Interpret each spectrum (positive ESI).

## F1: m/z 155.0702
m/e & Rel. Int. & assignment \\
81.0705 & 17 & C6H9+ (loss of C2H2O3) \\
85.0653 & 11 & C5H9O+ (loss of C3H2O2) \\
95.0496 & 85 & C6H7O+ (loss of C2H4O2) \\
95.0859 & 12 &  \\
97.0289 & 43 & C5H5O2+ (loss of C3H6O) \\
109.0651 & 78 & C7H9O+ (loss of CH2O2) \\
109.1015 & 12 &  \\
111.0444 & 100 & C6H7O2+ (loss of C2H4O) \\
113.0600 & 75 & C6H9O2+ (loss of C2H2O) \\
113.9639 & 40 &  \\
127.0755 & 23 & C7H11O2+ (loss of CO) \\
131.9743 & 10 &  \\
137.0597 & 82 & C8H9O2+ (loss of H2O) \\
155.0704 & 67 & C8H11O3+ (precursor) \\
Assignment: Ion C8H11O3+, likely [M+H]+ of C8H10O3; structure open. (p = 0.89). Retention time: 2.7 min.

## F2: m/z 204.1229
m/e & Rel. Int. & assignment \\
79.0548 & 3 &  \\
81.0705 & 15 & C6H9+ \\
109.0651 & 100 & C7H9O+ (loss of C2H9NO3) \\
111.0443 & 9 & C6H7O2+ (loss of C3H11NO2) \\
123.0806 & 26 &  \\
127.0754 & 6 & C7H11O2+ (loss of C2H7NO2) \\
141.0909 & 10 & C8H13O2+ (loss of CH5NO2) \\
169.0859 & 62 & C9H13O3+ (loss of H2O + NH3) \\
Assignment: Ion formula C9H18NO4+; adduct and structure open. Likely class: Lactones. (p = 1.00). Retention time: 2.6 min.

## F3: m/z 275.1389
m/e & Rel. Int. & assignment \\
97.0653 & 2 &  \\
109.0650 & 2 &  \\
139.0863 & 2 &  \\
174.0915 & 8 & C11H12NO+ \\
214.1085 & 3 &  \\
229.1338 & 11 & C14H17N2O+ (loss of CH2O2) \\
230.1174 & 2 &  \\
231.1488 & 2 &  \\
242.1048 & 4 &  \\
257.1282 & 84 & C15H17N2O2+ (loss of H2O) \\
258.1123 & 3 &  \\
275.1407 & 100 & C15H19N2O3+ (precursor) \\
Assignment: Ion formula C15H19N2O3+; adduct and structure open. (p = 0.99). Retention time: 2.9 min.

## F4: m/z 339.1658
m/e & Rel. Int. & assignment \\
112.0873 & 3 & C5H10N3+ \\
137.0708 & 5 & C7H9N2O+ \\
153.0658 & 6 & C7H9N2O2+ \\
154.0975 & 4 & C7H12N3O+ \\
209.0558 & 9 & C9H9N2O4+ \\
226.0822 & 58 & C9H12N3O4+ \\
236.0666 & 3 & C10H10N3O4+ \\
249.1706 & 5 & C13H21N4O+ (loss of C2H2O4) \\
250.1548 & 3 & C13H20N3O2+ (loss of C2H3NO3) \\
267.1815 & 11 & C13H23N4O2+ (loss of C2O3) \\
277.1660 & 13 & C14H21N4O2+ (loss of CH2O3) \\
293.1605 & 4 & C14H21N4O3+ (loss of CH2O2) \\
321.1552 & 8 &  \\
339.1664 & 100 & C15H23N4O5+ (precursor) \\
Assignment: Best ion formula, uncertain: C15H23N4O5+. (p = 0.81). Retention time: 2.4 min.

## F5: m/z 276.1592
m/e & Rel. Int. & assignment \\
85.0654 & 2 & C5H9O+ \\
97.0653 & 1 & C6H9O+ \\
108.0812 & 7 & C7H10N+ \\
113.0601 & 2 & C6H9O2+ \\
120.0810 & 3 & C8H10N+ \\
139.0868 & 1 &  \\
155.0706 & 1 & C8H11O3+ \\
216.1378 & 2 & C14H18NO+ (loss of C2H4O2) \\
223.1334 & 2 & C13H19O3+ (loss of C3H3N) \\
230.1541 & 1 & C15H20NO+ (loss of CH2O2) \\
231.1128 & 1 &  \\
258.1484 & 5 & C16H20NO2+ (loss of H2O) \\
259.1096 & 2 &  \\
276.1603 & 100 & C16H22NO3+ (precursor) \\
Assignment: Ion formula C16H22NO3+; adduct and structure open. (p = 0.96). Retention time: 2.7 min.

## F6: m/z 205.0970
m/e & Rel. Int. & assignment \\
118.0653 & 14 & C8H8N+ (loss of C3H5NO2) \\
132.0808 & 6 & C9H10N+ (loss of C2H3NO2) \\
144.0807 & 15 & C10H10N+ (loss of CH3NO2) \\
146.0599 & 88 & C9H8NO+ (loss of C2H5NO) \\
159.0916 & 9 & C10H11N2+ (loss of CH2O2) \\
170.0599 & 5 & C11H8NO+ (loss of H2O + NH3) \\
188.0704 & 100 & C11H10NO2+ (loss of NH3) \\
205.0970 & 4 & C11H13N2O2+ (precursor) \\
Assignment: [M+H]+, C11H12N2O2, c1(CC(N)C(=O)O)c[nH]c2ccccc12, Tryptophan [level 2] Could also be O=C(O)CNCc1c[nH]c2ccccc12. Retention time: 2.6 min.

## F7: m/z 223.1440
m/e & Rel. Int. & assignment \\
120.0811 & 2 & C8H10N+ \\
125.0211 & 3 &  \\
135.0914 & 4 & C8H11N2+ (loss of C4H8O2) \\
147.0914 & 4 & C9H11N2+ (loss of C3H8O2) \\
148.0994 & 2 &  \\
149.0232 & 2 &  \\
150.1153 & 4 &  \\
163.0870 & 1 &  \\
164.1067 & 1 &  \\
178.0861 & 1 &  \\
187.1232 & 3 & C12H15N2+ (loss of 2 H2O) \\
205.0991 & 2 &  \\
205.1336 & 46 & C12H17N2O+ (loss of H2O) \\
223.1440 & 100 & C12H19N2O2+ (precursor) \\
Assignment: Ion formula C12H19N2O2+; adduct and structure open. (p = 1.00). Retention time: 2.5 min.

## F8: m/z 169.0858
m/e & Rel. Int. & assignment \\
79.0548 & 10 & C6H7+ (loss of C3H6O3) \\
81.0704 & 41 & C6H9+ (loss of C3H4O3) \\
95.0859 & 2 &  \\
105.0702 & 2 &  \\
109.0651 & 100 & C7H9O+ (loss of C2H4O2) \\
111.0443 & 12 & C6H7O2+ (loss of C3H6O) \\
123.0805 & 47 &  \\
127.0754 & 4 &  \\
141.0909 & 3 &  \\
151.0754 & 5 & C9H11O2+ (loss of H2O) \\
169.0860 & 8 & C9H13O3+ (precursor) \\
Assignment: Ion formula C9H13O3+; adduct and structure open. (p = 1.00). Retention time: 2.6 min.

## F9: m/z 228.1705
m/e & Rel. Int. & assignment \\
81.0705 & 5 & C6H9+ \\
94.0655 & 5 & C6H8N+ \\
96.0812 & 4 &  \\
107.0859 & 4 & C8H11+ \\
109.0651 & 8 & C7H9O+ \\
124.0759 & 6 & C7H10NO+ \\
142.0864 & 8 & C7H12NO2+ (loss of C4H10N2) \\
150.1278 & 15 & C10H16N+ (loss of CH6N2O2) \\
168.1383 & 43 & C10H18NO+ (loss of CH4N2O) \\
186.1489 & 94 & C10H20NO2+ (loss of CH2N2) \\
210.1114 & 6 &  \\
210.1480 & 4 &  \\
210.1617 & 4 &  \\
228.1702 & 100 & C11H22N3O2+ (precursor) \\
Assignment: Best ion formula, uncertain: C11H22N3O2+. (p = 0.80). Retention time: 2.6 min.

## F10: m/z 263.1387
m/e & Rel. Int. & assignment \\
87.0446 & 28 & C4H7O2+ \\
201.1026 & 4 & C12H13N2O+ (loss of C2H6O2) \\
202.1234 & 5 & C13H16NO+ (loss of CH3NO2) \\
213.1020 & 4 & C13H13N2O+ (loss of CH6O2) \\
217.1351 & 5 &  \\
218.1177 & 3 & C13H16NO2+ (loss of CH3NO) \\
219.1490 & 3 & C13H19N2O+ (loss of CO2) \\
231.1129 & 4 & C13H15N2O2+ (loss of CH4O) \\
245.0921 & 9 &  \\
245.1288 & 22 & C14H17N2O2+ (loss of H2O) \\
245.1641 & 3 &  \\
246.1111 & 3 &  \\
246.1487 & 11 &  \\
263.1401 & 100 & C14H19N2O3+ (precursor) \\
Assignment: Ion formula C14H19N2O3+; adduct and structure open. (p = 0.99). Retention time: 2.8 min.

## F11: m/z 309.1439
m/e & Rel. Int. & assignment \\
124.0759 & 6 & C7H10NO+ \\
133.1012 & 8 &  \\
154.0863 & 7 & C8H12NO2+ \\
204.1022 & 7 & C12H14NO2+ \\
246.1123 & 10 & C14H16NO3+ (loss of CH5NO2) \\
263.1390 & 6 & C14H19N2O3+ (loss of CH2O2) \\
264.1218 & 8 &  \\
273.1236 & 11 & C15H17N2O3+ (loss of 2 H2O) \\
274.1065 & 8 &  \\
291.1339 & 32 & C15H19N2O4+ (loss of H2O) \\
291.1702 & 7 &  \\
292.1188 & 25 & C15H18NO5+ (loss of NH3) \\
292.1549 & 9 &  \\
309.1440 & 100 & C15H21N2O5+ (precursor) \\
Assignment: Ion formula C15H21N2O5+; adduct and structure open. (p = 0.99). Retention time: 2.8 min.

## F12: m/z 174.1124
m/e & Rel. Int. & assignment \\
93.0704 & 2 &  \\
97.0652 & 100 & C6H9O+ (loss of C2H7NO2) \\
111.0807 & 18 & C7H11O+ (loss of CH5NO2) \\
115.0756 & 2 &  \\
139.0753 & 11 & C8H11O2+ (loss of H2O + NH3) \\
146.0600 & 21 &  \\
157.0858 & 7 & C8H13O3+ (loss of NH3) \\
Assignment: Ion C8H16NO3+, likely [M+NH4]+ of C8H12O3; structure open. (p = 0.93). Retention time: 2.8 min.

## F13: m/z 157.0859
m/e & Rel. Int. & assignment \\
79.0548 & 4 & C6H7+ (loss of C2H6O3) \\
91.0547 & 3 &  \\
93.0703 & 20 & C7H9+ (loss of CH2O2 + H2O) \\
95.0860 & 7 & C7H11+ (loss of CH2O3) \\
97.0652 & 100 & C6H9O+ (loss of C2H4O2) \\
99.0443 & 2 &  \\
111.0807 & 39 & C7H11O+ (loss of CH2O2) \\
121.0649 & 2 &  \\
139.0753 & 12 & C8H11O2+ (loss of H2O) \\
157.0856 & 3 & C8H13O3+ (precursor) \\
Assignment: Ion formula C8H13O3+; adduct and structure open. Likely class: Lactones. (p = 1.00). Retention time: 2.8 min.

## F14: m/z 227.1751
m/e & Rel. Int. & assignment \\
79.0548 & 2 & C6H7+ \\
86.0967 & 1 & C5H12N+ \\
93.0701 & 1 & C7H9+ \\
96.0812 & 22 & C6H10N+ \\
97.0651 & 2 & C6H9O+ \\
109.0651 & 2 & C7H9O+ \\
113.1076 & 3 & C6H13N2+ \\
114.0916 & 14 & C6H12NO+ \\
124.0760 & 2 & C7H10NO+ \\
149.0961 & 1 & C10H13O+ (loss of C2H10N2O) \\
168.1012 & 2 &  \\
209.1293 & 2 &  \\
209.1647 & 22 & C12H21N2O+ (loss of H2O) \\
227.1752 & 100 & C12H23N2O2+ (precursor) \\
Assignment: Ion formula C12H23N2O2+; adduct and structure open. (p = 1.00). Retention time: 2.4 min.

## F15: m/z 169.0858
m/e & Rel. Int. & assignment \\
79.0548 & 11 & C6H7+ (loss of C3H6O3) \\
81.0705 & 44 & C6H9+ (loss of C3H4O3) \\
83.0497 & 2 & C5H7O+ (loss of C4H6O2) \\
95.0496 & 2 & C6H7O+ (loss of C3H6O2) \\
95.0860 & 6 &  \\
109.0651 & 100 & C7H9O+ (loss of C2H4O2) \\
111.0443 & 14 & C6H7O2+ (loss of C3H6O) \\
123.0806 & 46 &  \\
127.0755 & 10 & C7H11O2+ (loss of C2H2O) \\
141.0910 & 5 &  \\
151.0755 & 7 & C9H11O2+ (loss of H2O) \\
152.1069 & 2 &  \\
169.0859 & 13 & C9H13O3+ (precursor) \\
Assignment: Level 3: related to the [M+H-H2O]+ ion of 3-hydroxy-4,6-nonadienoic acid, CCC=CC=CC(O)CC(=O)O, with +O (+15.9949 Da). That gives C9H13O3+. The scaffold is a hypothesis. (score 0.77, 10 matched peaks). Retention time: 3.1 min.

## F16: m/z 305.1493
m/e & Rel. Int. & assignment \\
140.1071 & 4 &  \\
160.1331 & 3 &  \\
191.0815 & 3 &  \\
216.1395 & 3 &  \\
218.1177 & 2 &  \\
230.1046 & 4 &  \\
231.1126 & 4 & C13H15N2O2+ (loss of C3H6O2) \\
243.1498 & 2 &  \\
259.1441 & 97 & C15H19N2O2+ (loss of CH2O2) \\
273.0941 & 4 &  \\
273.2178 & 3 &  \\
287.1022 & 3 &  \\
287.1385 & 8 &  \\
305.1504 & 100 & C16H21N2O4+ (precursor) \\
Assignment: Ion formula C16H21N2O4+; adduct and structure open. (p = 1.00). Retention time: 2.5 min.
Candidates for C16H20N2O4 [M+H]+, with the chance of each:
- O=C1CC2OCC=C3CN4CCC5(C(=O)O)C(N1)C2C3CC45: 6%
- CCC1=C(C=C2NC(=O)C(CCC(=O)O)=C2C)NC(=O)C1C: 5%
- CCC1C(=O)NC(C=C2NC(=O)C(CCC(=O)O)=C2C)=C1C: 4%
- not listed: 85%

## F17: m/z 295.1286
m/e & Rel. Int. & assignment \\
84.0450 & 20 & C4H6NO+ \\
120.0810 & 100 & C8H10N+ \\
124.0757 & 7 &  \\
130.0499 & 8 & C5H8NO3+ \\
150.0775 & 31 &  \\
161.1073 & 44 &  \\
166.0862 & 57 & C9H12NO2+ \\
186.0912 & 8 & C12H12NO+ \\
232.0968 & 12 & C13H14NO3+ (loss of CH5NO2) \\
249.1600 & 11 &  \\
277.1183 & 12 &  \\
277.1545 & 13 &  \\
278.1025 & 11 & C14H16NO5+ (loss of NH3) \\
295.1288 & 27 & C14H19N2O5+ (precursor) \\
Assignment: C14H18N2O5, [M+H]+: Glutamylphenylalanine or an isomer (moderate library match). NC(CCC(=O)NC(Cc1ccccc1)C(=O)O)C(=O)O. Belongs to Organic acids and derivatives / Carboxylic acids and derivatives. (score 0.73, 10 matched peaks). Retention time: 3.0 min.

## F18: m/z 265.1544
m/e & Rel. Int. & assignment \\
136.0759 & 2 & C8H10NO+ \\
176.1073 & 2 & C11H14NO+ (loss of C3H7NO2) \\
203.1175 & 2 & C12H15N2O+ (loss of C2H6O2) \\
206.1181 & 2 & C12H16NO2+ (loss of C2H5NO) \\
219.1146 & 2 &  \\
220.0965 & 2 & C12H14NO3+ (loss of C2H7N) \\
221.1285 & 10 & C12H17N2O2+ (loss of C2H4O) \\
229.1340 & 2 & C14H17N2O+ (loss of 2 H2O) \\
247.0350 & 5 &  \\
247.1082 & 9 &  \\
247.1445 & 15 & C14H19N2O2+ (loss of H2O) \\
248.0903 & 2 &  \\
248.1276 & 3 &  \\
265.1559 & 100 & C14H21N2O3+ (precursor) \\
Assignment: Ion formula C14H21N2O3+; adduct and structure open. (p = 0.99). Retention time: 2.4 min.

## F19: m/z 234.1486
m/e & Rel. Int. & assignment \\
93.0702 & 1 & C7H9+ \\
95.0861 & 2 & C7H11+ \\
97.0652 & 34 & C6H9O+ \\
111.0807 & 6 & C7H11O+ \\
120.0811 & 1 &  \\
139.0755 & 4 & C8H11O2+ (loss of C6H9N) \\
150.0775 & 1 &  \\
157.0859 & 7 &  \\
174.1278 & 1 &  \\
188.1065 & 1 & C12H14NO+ (loss of C2H6O) \\
188.1435 & 2 & C13H18N+ (loss of CH2O2) \\
216.1012 & 4 &  \\
216.1375 & 3 &  \\
234.1486 & 100 & C14H20NO2+ (precursor) \\
Assignment: Ion formula C14H20NO2+; adduct and structure open. (p = 0.99). Retention time: 2.9 min.

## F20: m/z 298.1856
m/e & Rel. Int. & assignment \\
87.0446 & 100 & C4H7O2+ \\
89.0602 & 5 & C4H9O2+ \\
131.0704 & 6 & C6H11O3+ \\
157.0859 & 2 &  \\
175.0964 & 18 &  \\
263.1493 & 4 &  \\
Assignment: Ion C12H28NO7+, likely [M+NH4]+ of C12H24O7; structure open. (p = 0.98). Retention time: 2.6 min.
Candidates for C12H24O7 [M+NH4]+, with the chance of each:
- O=CCOCCOCCOCCOCCOCCO: 19%
- 1,4,7,10,13,16-hexaoxacyclooctadecan-2-ol, OC1COCCOCCOCCOCCOCCO1: 6%
- not listed: 75%

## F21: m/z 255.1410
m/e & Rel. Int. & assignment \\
81.0704 & 3 & C6H9+ \\
87.0269 & 4 & C4H7S+ \\
93.0704 & 4 & C7H9+ \\
97.0111 & 7 & C5H5S+ \\
99.0266 & 4 & C5H7S+ \\
101.0423 & 6 & C5H9S+ \\
113.0422 & 6 & C6H9S+ \\
119.0860 & 4 & C9H11+ \\
141.0369 & 20 & C7H9OS+ \\
159.0474 & 5 & C7H11O2S+ (loss of C7H12) \\
161.1323 & 4 & C12H17+ (loss of C2H6O2S) \\
195.1203 & 28 & C12H19S+ (loss of C2H4O2) \\
237.1274 & 4 &  \\
255.1417 & 100 & C14H23O2S+ (precursor) \\
Assignment: Ion formula C14H23O2S+; adduct and structure open. (p = 0.99). Retention time: 3.0 min.

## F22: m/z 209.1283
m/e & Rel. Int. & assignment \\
147.0909 & 4 &  \\
148.1117 & 4 & C10H14N+ (loss of CH3NO2) \\
149.0965 & 3 &  \\
150.0913 & 2 &  \\
162.0786 & 4 &  \\
164.1068 & 2 &  \\
165.0484 & 4 &  \\
165.1020 & 4 & C9H13N2O+ (loss of C2H4O) \\
167.0815 & 2 &  \\
176.0944 & 6 &  \\
191.0821 & 7 &  \\
191.1179 & 98 & C11H15N2O+ (loss of H2O) \\
192.1013 & 2 &  \\
209.1284 & 100 & C11H17N2O2+ (precursor) \\
Assignment: Ion formula C11H17N2O2+; adduct and structure open. (p = 0.99). Retention time: 2.2 min.

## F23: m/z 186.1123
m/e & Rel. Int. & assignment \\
84.9602 & 7 &  \\
85.0653 & 14 & C5H9O+ \\
93.0703 & 9 & C7H9+ (loss of C2H7NO3) \\
100.0761 & 24 & C5H10NO+ (loss of C4H6O2) \\
110.0604 & 26 & C6H8NO+ (loss of C3H8O2) \\
111.0807 & 64 & C7H11O+ (loss of C2H5NO2) \\
113.0600 & 9 & C6H9O2+ (loss of C3H7NO) \\
126.0914 & 11 & C7H12NO+ (loss of C2H4O2) \\
128.0707 & 20 & C6H10NO2+ (loss of C3H6O) \\
137.0597 & 21 & C8H9O2+ (loss of CH7NO) \\
155.0702 & 14 & C8H11O3+ (loss of CH5N) \\
168.0210 & 34 &  \\
168.1018 & 100 & C9H14NO2+ (loss of H2O) \\
186.1124 & 92 & C9H16NO3+ (precursor) \\
Assignment: Ion formula C9H16NO3+; adduct and structure open. (p = 1.00). Retention time: 2.3 min.

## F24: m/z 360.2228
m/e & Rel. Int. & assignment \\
87.0446 & 100 & C4H7O2+ \\
89.0602 & 9 & C4H9O2+ \\
95.0496 & 3 &  \\
97.0653 & 2 &  \\
113.0600 & 7 & C6H9O2+ \\
117.0912 & 2 &  \\
131.0704 & 24 & C6H11O3+ \\
133.0859 & 4 &  \\
175.0967 & 5 & C8H15O4+ \\
219.1226 & 9 &  \\
307.1759 & 3 &  \\
342.1450 & 4 &  \\
Assignment: Ion formula C14H34NO9+; adduct and structure open. Another ion of the same compound would help confirm this. (p = 0.93). Retention time: 2.9 min.

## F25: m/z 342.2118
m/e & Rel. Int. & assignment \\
87.0446 & 100 & C4H7O2+ \\
89.0602 & 28 & C4H9O2+ \\
103.0394 & 28 & C4H7O3+ \\
113.0599 & 6 & C6H9O2+ \\
131.0704 & 26 & C6H11O3+ \\
133.0861 & 15 &  \\
175.0970 & 8 & C8H15O4+ \\
177.1121 & 6 & C8H17O4+ \\
200.1397 & 7 &  \\
219.1231 & 5 &  \\
295.8920 & 10 &  \\
297.1543 & 25 & C12H25O8+ (loss of C2H7N) \\
307.1171 & 5 &  \\
325.1367 & 12 &  \\
Assignment: Ion C14H32NO8+, likely [M+NH4]+ of C14H28O8; structure open. (p = 0.90). Retention time: 2.9 min.
Candidates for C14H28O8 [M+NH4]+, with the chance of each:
- CCOC(=O)COCCOCCOCCOCCOCCO: 8%
- formylmethyl hexaethylene glycol, O=CCOCCOCCOCCOCCOCCOCCO: 8%
- not listed: 84%

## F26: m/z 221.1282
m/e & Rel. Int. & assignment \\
89.0602 & 2 &  \\
90.9771 & 3 &  \\
120.0811 & 2 & C8H10N+ \\
161.0960 & 4 & C11H13O+ (loss of CH4N2O) \\
163.0863 & 2 & C9H11N2O+ (loss of C3H6O) \\
165.0546 & 2 &  \\
175.1234 & 3 & C11H15N2+ (loss of CH2O2) \\
176.1065 & 2 & C11H14NO+ (loss of CH3NO) \\
177.1023 & 3 & C10H13N2O+ (loss of C2H4O) \\
179.1053 & 3 &  \\
203.0816 & 6 &  \\
203.1181 & 19 & C12H15N2O+ (loss of H2O) \\
204.1015 & 2 & C12H14NO2+ (loss of NH3) \\
221.1284 & 100 & C12H17N2O2+ (precursor) \\
Assignment: Ion formula C12H17N2O2+; adduct and structure open. (p = 0.99). Retention time: 2.3 min.

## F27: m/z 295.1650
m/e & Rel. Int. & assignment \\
84.0450 & 5 & C4H6NO+ \\
120.0809 & 23 & C8H10N+ \\
124.0759 & 4 & C7H10NO+ \\
150.0776 & 6 &  \\
161.1072 & 20 & C10H13N2+ \\
166.0862 & 13 & C9H12NO2+ \\
232.0968 & 4 & C13H14NO3+ (loss of C2H9NO) \\
249.1598 & 8 & C14H21N2O2+ (loss of CH2O2) \\
250.1435 & 11 & C14H20NO3+ (loss of CH3NO) \\
277.1184 & 6 &  \\
277.1544 & 7 & C15H21N2O3+ (loss of H2O) \\
278.1031 & 3 &  \\
278.1395 & 5 & C15H20NO4+ (loss of NH3) \\
295.1660 & 100 & C15H23N2O4+ (precursor) \\
Assignment: Ion formula C15H23N2O4+; adduct and structure open. (p = 0.91). Retention time: 3.0 min.

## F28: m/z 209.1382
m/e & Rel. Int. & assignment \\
89.0603 & 59 & C4H9O2+ \\
103.0758 & 100 & C5H11O2+ \\
105.0703 & 12 & C8H9+ \\
121.1013 & 8 &  \\
124.0759 & 10 &  \\
133.0859 & 20 &  \\
149.0961 & 12 &  \\
150.0914 & 7 &  \\
151.0751 & 8 &  \\
152.0818 & 15 &  \\
163.1236 & 8 &  \\
165.1022 & 18 &  \\
178.0610 & 9 &  \\
191.1174 & 19 &  \\
Assignment: Ion C9H21O5+, likely [M+H]+ of C9H20O5; structure open. (p = 0.96). Retention time: 2.8 min.
Candidates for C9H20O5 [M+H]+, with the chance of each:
- COCCOCCOCCOCCO: 44%
- not listed: 56%

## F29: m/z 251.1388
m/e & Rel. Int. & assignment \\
122.0603 & 8 & C7H8NO+ \\
138.0914 & 3 & C8H12NO+ \\
140.0706 & 24 & C7H10NO2+ \\
176.1069 & 35 & C11H14NO+ (loss of C2H5NO2) \\
178.1225 & 6 & C11H16NO+ (loss of C2H3NO2) \\
205.1350 & 10 &  \\
206.1175 & 17 & C12H16NO2+ (loss of CH3NO) \\
208.1332 & 3 & C12H18NO2+ (loss of HNCO) \\
215.1189 & 5 & C13H15N2O+ (loss of 2 H2O) \\
216.1021 & 3 & C13H14NO2+ (loss of H2O + NH3) \\
233.0959 & 6 &  \\
233.1288 & 42 & C13H17N2O2+ (loss of H2O) \\
234.1123 & 26 & C13H16NO3+ (loss of NH3) \\
251.1397 & 100 & C13H19N2O3+ (precursor) \\
Assignment: Ion formula C13H19N2O3+; adduct and structure open. (p = 1.00). Retention time: 2.8 min.

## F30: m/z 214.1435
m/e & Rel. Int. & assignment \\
82.0657 & 3 & C5H8N+ \\
91.0547 & 4 & C7H7+ \\
93.0703 & 5 & C7H9+ \\
105.0704 & 5 & C8H9+ \\
119.0857 & 22 & C9H11+ (loss of C2H9NO3) \\
133.1012 & 12 &  \\
136.1121 & 35 & C9H14N+ (loss of C2H6O3) \\
142.0864 & 9 & C7H12NO2+ (loss of C4H8O) \\
154.1225 & 17 & C9H16NO+ (loss of C2H4O2) \\
178.1224 & 7 & C11H16NO+ (loss of 2 H2O) \\
196.0966 & 4 &  \\
196.1329 & 34 & C11H18NO2+ (loss of H2O) \\
196.1697 & 4 &  \\
214.1433 & 100 & C11H20NO3+ (precursor) \\
Assignment: Ion formula C11H20NO3+; adduct and structure open. (p = 1.00). Retention time: 2.2 min.

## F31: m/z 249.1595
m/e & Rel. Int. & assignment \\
138.0911 & 2 &  \\
186.1278 & 3 &  \\
188.1437 & 4 &  \\
189.1029 & 3 &  \\
202.1228 & 2 &  \\
203.1181 & 7 & C12H15N2O+ (loss of C2H6O) \\
205.1329 & 3 &  \\
214.1225 & 9 & C14H16NO+ (loss of H2O + NH3) \\
231.1150 & 11 &  \\
231.1490 & 100 & C14H19N2O+ (loss of H2O) \\
249.1602 & 49 & C14H21N2O2+ (precursor) \\
Assignment: Ion C14H21N2O2+, likely [M+H]+ of C14H20N2O2; structure open. (p = 0.73). Retention time: 2.4 min.

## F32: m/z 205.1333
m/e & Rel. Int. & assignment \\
91.0546 & 2 & C7H7+ \\
95.0496 & 2 & C6H7O+ \\
113.0601 & 3 &  \\
131.0702 & 2 &  \\
146.0601 & 2 & C9H8NO+ (loss of C3H9N) \\
159.0917 & 4 & C10H11N2+ (loss of C2H6O) \\
159.1163 & 2 &  \\
160.0757 & 4 & C10H10NO+ (loss of C2H7N) \\
163.0866 & 2 & C9H11N2O+ (loss of C3H6) \\
172.0997 & 3 & C11H12N2+• \\
187.0871 & 3 &  \\
187.1232 & 11 & C12H15N2+ (loss of H2O) \\
188.0704 & 3 &  \\
205.1336 & 100 & C12H17N2O+ (precursor) \\
Assignment: Ion formula C12H17N2O+; adduct and structure open. (p = 0.92). Retention time: 2.9 min.

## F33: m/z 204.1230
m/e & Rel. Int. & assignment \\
79.0548 & 3 &  \\
81.0704 & 15 & C6H9+ \\
109.0651 & 100 & C7H9O+ (loss of C2H9NO3) \\
111.0444 & 9 & C6H7O2+ (loss of C3H11NO2) \\
123.0806 & 25 &  \\
127.0755 & 5 & C7H11O2+ (loss of C2H7NO2) \\
141.0910 & 11 & C8H13O2+ (loss of CH5NO2) \\
144.1019 & 3 &  \\
169.0859 & 71 & C9H13O3+ (loss of H2O + NH3) \\
187.0970 & 2 &  \\
Assignment: Ion formula C9H18NO4+; adduct and structure open. Likely class: Lactones. (p = 1.00). Retention time: 3.1 min.

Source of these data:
Source given for the study: environmental samples
Mass spectrometer: Q Exactive
Preparation in this study: Seawater spiked with xenobiotics, stored at pH 2 or pH 7 for 20 h, solid phase extraction on PPL resin, LC-MS on Q Exactive.
Study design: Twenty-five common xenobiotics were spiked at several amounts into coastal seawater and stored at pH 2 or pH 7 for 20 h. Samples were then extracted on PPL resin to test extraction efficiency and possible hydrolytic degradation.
This injection: material: seawater extracted on PPL resin; setting: coastal seawater pier; storage ph: 7; time: 20 h; treatment: xenobiotic mix spike; dose: 1 ng
Title: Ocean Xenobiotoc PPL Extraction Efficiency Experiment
